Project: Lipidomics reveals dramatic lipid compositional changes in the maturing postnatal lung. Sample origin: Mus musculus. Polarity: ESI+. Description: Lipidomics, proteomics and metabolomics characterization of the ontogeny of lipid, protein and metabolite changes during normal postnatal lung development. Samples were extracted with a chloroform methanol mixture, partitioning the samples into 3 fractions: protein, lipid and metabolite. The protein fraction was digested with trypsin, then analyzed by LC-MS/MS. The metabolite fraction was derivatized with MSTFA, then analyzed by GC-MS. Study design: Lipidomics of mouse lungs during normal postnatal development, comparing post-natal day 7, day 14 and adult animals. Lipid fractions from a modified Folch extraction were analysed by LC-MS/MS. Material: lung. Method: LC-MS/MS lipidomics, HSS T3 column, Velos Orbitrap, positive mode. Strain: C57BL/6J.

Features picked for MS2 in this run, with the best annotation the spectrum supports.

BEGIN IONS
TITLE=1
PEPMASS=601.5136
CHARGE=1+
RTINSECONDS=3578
93.069 208 C7H9+
95.085 615 C7H11+
97.101 144 C7H13+
107.085 209 C8H11+
109.101 447 C8H13+
121.100 298 C9H13+
123.116 206 C9H15+
131.085 104 C10H11+
133.100 105 C10H13+
135.116 202 C10H15+
149.131 149 C11H17+
163.147 201 C12H19+
173.131 106 C13H17+
239.235 114 C16H31O+
271.240 186 C20H31+
289.250 488 C20H33O+
313.271 185 C19H37O3+
601.515 999 precursor
END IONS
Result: Ion C39H69O4+, likely [M+H-H2O]+ of C39H70O5; structure open. Estimated probability 0.95.

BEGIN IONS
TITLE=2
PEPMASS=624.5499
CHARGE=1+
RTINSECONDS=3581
95.085 240 C7H11+
109.100 203 C8H13+
126.966 121
228.257 128
239.093 168
265.256 143
283.259 255
325.272 999 C20H37O3+
327.287 684 C20H39O3+
337.270 455
339.048 120
339.286 908 C21H39O3+
407.342 128
451.885 141
452.511 145
478.450 148 C35H58+•
513.425 131
589.512 919
END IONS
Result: Level 3: DG 35:2 | C38H70O5 | [M+NH4]+.

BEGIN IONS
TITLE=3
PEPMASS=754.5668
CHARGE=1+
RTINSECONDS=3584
93.069 93 C7H9+
95.085 153 C7H11+
107.085 70 C8H11+
109.100 79 C8H13+
119.085 54 C9H11+
121.100 109 C9H13+
123.116 47 C9H15+
129.054 47 C6H9O3+
135.116 88 C10H15+
146.980 65
184.072 225 C5H15NO4P+
266.282 91 C18H36N+
271.241 50 C20H31+
294.314 147 C20H40N+
363.287 999 C23H39O3+
364.259 146 C18H39NO4P+
391.318 876 C25H43O3+
392.290 282 C20H43NO4P+
END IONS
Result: Composition C43H81NO7P+; not identified further. Estimated probability 1.00.

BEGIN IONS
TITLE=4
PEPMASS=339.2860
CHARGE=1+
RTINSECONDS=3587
93.069 253 C7H9+
95.085 702 C7H11+
97.064 114 C6H9O+
97.101 514 C7H13+
107.085 256 C8H11+
109.101 430 C8H13+
111.080 94 C7H11O+
111.116 196 C8H15+
121.100 569 C9H13+
123.116 146 C9H15+
125.095 90 C8H13O+
135.116 468 C10H15+
139.111 90 C9H15O+
149.131 194 C11H17+ (C10H22O3 lost)
163.147 92 C12H19+ (C9H20O3 lost)
247.240 82 C18H31+ (C3H8O3 lost)
265.251 62 C18H33O+ (C3H6O2 lost)
339.288 999 precursor
END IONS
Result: Composition C21H39O3+; not identified further. Estimated probability 1.00.

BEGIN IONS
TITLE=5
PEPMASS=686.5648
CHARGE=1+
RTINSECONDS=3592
93.069 55 C7H9+
95.085 130 C7H11+
97.101 58 C7H13+
107.085 57 C8H11+
109.100 85 C8H13+
121.100 128 C9H13+
131.085 67 C10H11+
135.116 73 C10H15+
145.100 45 C11H13+
149.131 45 C11H17+
183.116 45 C14H15+
229.192 48
265.251 46 C18H33O+
295.240 87 C22H31+
313.250 118 C22H33O+
339.287 999 C21H39O3+
341.299 58
387.286 190 C25H39O3+
END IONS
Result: Level 3: DG 18:1_22:5 | C43H72O5 | [M+NH4]+. Double-bond positions are not determined.

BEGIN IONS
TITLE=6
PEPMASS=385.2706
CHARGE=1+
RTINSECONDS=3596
91.054 450 C7H7+
93.069 494 C7H9+
95.085 314 C7H11+
105.069 349 C8H9+
107.085 279 C8H11+
109.100 105 C8H13+
117.069 250 C9H9+
119.085 410 C9H11+
121.100 206 C9H13+
129.069 114 C10H9+
131.085 329 C10H11+
133.100 261 C10H13+
143.085 122 C11H11+
145.100 256 C11H13+
147.116 142 C11H15+
157.100 101 C12H13+
159.116 162 C12H15+
385.271 999 precursor
END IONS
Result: Composition C25H37O3+; not identified further. Estimated probability 1.00.

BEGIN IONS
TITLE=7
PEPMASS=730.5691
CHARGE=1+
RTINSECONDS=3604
184.072 380 C5H15NO4P+
266.282 56 C18H36N+
313.271 42 C19H37O3+
339.287 172 C21H39O3+
364.259 152 C18H39NO4P+
367.318 999 C23H43O3+
END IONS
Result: Composition C41H81NO7P+; not identified further. Estimated probability 0.99.

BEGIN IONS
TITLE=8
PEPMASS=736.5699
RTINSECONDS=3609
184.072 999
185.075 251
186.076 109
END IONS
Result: No confident match or formula.

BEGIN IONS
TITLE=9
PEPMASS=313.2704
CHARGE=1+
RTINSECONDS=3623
95.085 131 C7H11+
97.101 41 C7H13+
101.060 5 C5H9O2+
103.075 20 C5H11O2+
109.101 81 C8H13+
111.116 11 C8H15+
117.090 8 C6H13O2+ (C13H24O lost)
123.116 46 C9H15+ (C10H22O3 lost)
125.131 8 C9H17+ (C10H20O3 lost)
137.132 17 C10H17+ (C9H20O3 lost)
151.147 8 C11H19+ (C8H18O3 lost)
187.168 6 C11H23O2+ (C8H14O lost)
221.226 11
239.235 38 C16H31O+ (C3H6O2 lost)
257.246 121 C16H33O2+ (C3H4O lost)
313.272 999 precursor
END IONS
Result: Composition C19H37O3+; not identified further. Estimated probability 1.00.

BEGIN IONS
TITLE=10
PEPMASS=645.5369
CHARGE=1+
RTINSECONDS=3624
95.085 91 C7H11+
109.100 77 C8H13+
119.085 55 C9H11+
121.100 95 C9H13+
133.100 61 C10H13+
147.117 41 C11H15+
189.162 62 C14H21+
203.178 276 C15H23+
215.178 52 C16H23+
217.193 200 C16H25+
231.209 68 C17H27+
239.235 42 C16H31O+
287.272 47 C21H35+
297.256 194 C22H33+
313.271 690 C19H37O3+
315.266 999 C22H35O+
389.302 270 C25H41O3+
645.539 102 precursor
END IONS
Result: Ion C41H73O5+, likely [M+H]+ of C41H72O5; structure open. Class: Glycerolipids. Estimated probability 0.97.

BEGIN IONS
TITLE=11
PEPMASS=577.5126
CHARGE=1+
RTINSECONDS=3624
93.069 131 C7H9+
95.085 999 C7H11+
97.101 406 C7H13+
107.085 109 C8H11+
109.101 631 C8H13+
111.116 130 C8H15+
121.100 274 C9H13+
123.116 260 C9H15+
135.116 258 C10H15+
137.132 87 C10H17+
149.131 117 C11H17+
151.147 49 C11H19+
165.163 43 C12H21+
239.235 52 C16H31O+
247.240 68 C18H31+
265.251 87 C18H33O+
577.515 175 precursor
END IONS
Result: Ion C37H69O4+, likely [M+H-H2O]+ of C37H70O5; structure open. Estimated probability 0.95.

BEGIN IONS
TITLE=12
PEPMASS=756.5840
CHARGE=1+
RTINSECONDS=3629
93.069 53 C7H9+
95.085 238 C7H11+
97.101 152 C7H13+
107.085 70 C8H11+
109.100 149 C8H13+
111.116 74 C8H15+
121.100 129 C9H13+
123.116 73 C9H15+
135.116 140 C10H15+
146.981 189
149.131 75 C11H17+
184.072 620 C5H15NO4P+
292.298 340 C20H38N+
320.330 57 C22H42N+
339.287 172 C21H39O3+
367.318 999 C23H43O3+
390.275 175 C20H41NO4P+
551.500 53 C35H67O4+
END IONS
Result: Composition C43H83NO7P+; not identified further. Class: Glycerophospholipids. Estimated probability 0.99.

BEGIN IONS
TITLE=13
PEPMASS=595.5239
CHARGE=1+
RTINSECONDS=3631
95.085 448 C7H11+
97.101 255 C7H13+
107.085 73 C8H11+
109.101 330 C8H13+
111.116 114 C8H15+
121.100 201 C9H13+
123.116 188 C9H15+
135.116 207 C10H15+
137.131 101 C10H17+
149.131 143 C11H17+
151.147 70 C11H19+
163.147 109 C12H19+
239.235 287 C16H31O+
247.240 218 C18H31+
257.246 420 C16H33O2+
265.251 426 C18H33O+
313.272 579 C19H37O3+
339.287 999 C21H39O3+
END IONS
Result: Ion C37H71O5+, likely [M+H]+ of C37H70O5; structure open. Class: Glycerolipids. Estimated probability 1.00.

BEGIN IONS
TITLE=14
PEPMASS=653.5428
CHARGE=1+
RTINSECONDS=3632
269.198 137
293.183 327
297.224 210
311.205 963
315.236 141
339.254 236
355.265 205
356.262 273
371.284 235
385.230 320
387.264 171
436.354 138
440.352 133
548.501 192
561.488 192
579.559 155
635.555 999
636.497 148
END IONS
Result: No confident match or formula.

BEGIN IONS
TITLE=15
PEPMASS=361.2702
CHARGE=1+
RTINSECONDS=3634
91.054 429 C7H7+
93.069 440 C7H9+
95.085 483 C7H11+
105.069 414 C8H9+
107.085 319 C8H11+
109.101 207 C8H13+
117.069 205 C9H9+
119.085 454 C9H11+
121.100 331 C9H13+
129.054 428 C6H9O3+
131.085 241 C10H11+
133.100 352 C10H13+
135.116 185 C10H15+
147.116 217 C11H15+
203.178 290 C15H23+ (C8H14O3 lost)
269.224 309 C20H29+ (C3H8O3 lost)
287.235 184 C20H31O+ (C3H6O2 lost)
361.271 999 precursor
END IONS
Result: Composition C23H37O3+; not identified further. Estimated probability 1.00.

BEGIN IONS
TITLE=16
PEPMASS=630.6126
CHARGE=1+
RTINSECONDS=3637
252.267 119 C17H34N+
264.267 999 C18H34N+
282.277 203 C18H36NO+
END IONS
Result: [M+H-H2O]+ of Cer 18:1;O2/24:1, C42H81NO3 (rule-based lipid annotation). Double-bond positions are not determined.

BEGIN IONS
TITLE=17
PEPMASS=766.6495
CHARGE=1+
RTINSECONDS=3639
184.072 44
252.267 115 C17H34N+
264.267 999 C18H34N+
282.277 112 C18H36NO+
588.604 46 C40H78NO+ (C6H10O6 lost)
END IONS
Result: Ion C46H88NO7+, likely [M+H-H2O]+ of C46H89NO8; structure open. Class: Sphingolipids. Estimated probability 0.99.

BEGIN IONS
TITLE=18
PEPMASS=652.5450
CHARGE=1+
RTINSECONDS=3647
93.069 45 C7H9+
95.085 321 C7H11+
97.101 61 C7H13+
107.085 49 C8H11+
109.101 199 C8H13+
121.100 71 C9H13+
123.116 151 C9H15+
135.116 66 C10H15+
137.131 109 C10H17+
175.147 46 C13H19+
239.234 66
245.223 51
263.235 177 C18H31O+
355.282 999 C21H39O4+
379.282 546 C23H39O4+
407.313 274 C25H43O4+
547.469 190 C35H63O4+ (C4H11NO2 lost)
575.499 124 C37H67O4+ (C2H7NO2 lost)
END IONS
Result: [M+NH4]+ of TG 36:2, C39H70O6 (rule-based lipid annotation).

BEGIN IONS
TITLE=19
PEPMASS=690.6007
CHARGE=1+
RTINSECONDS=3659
95.085 59 C7H11+
109.101 49 C8H13+
121.100 52 C9H13+
135.116 41 C10H15+
184.072 279 C9H12O4+•
277.215 45 C18H29O2+
333.276 999 C22H37O2+
334.280 785
339.287 234 C21H39O3+
340.290 143
352.289 42
407.313 184 C25H43O4+
408.316 148
END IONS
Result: Tentative composition C43H80NO5+.

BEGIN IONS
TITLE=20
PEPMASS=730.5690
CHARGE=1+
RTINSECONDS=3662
95.085 57 C7H11+
121.100 46 C9H13+
135.116 45 C10H15+
184.072 827 C5H15NO4P+
266.282 51 C18H36N+
294.314 129 C20H40N+
339.287 999 C21H39O3+
364.258 50 C18H39NO4P+
367.318 337 C23H43O3+
392.290 164 C20H43NO4P+
END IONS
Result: Composition C41H81NO7P+; not identified further. Estimated probability 0.99.
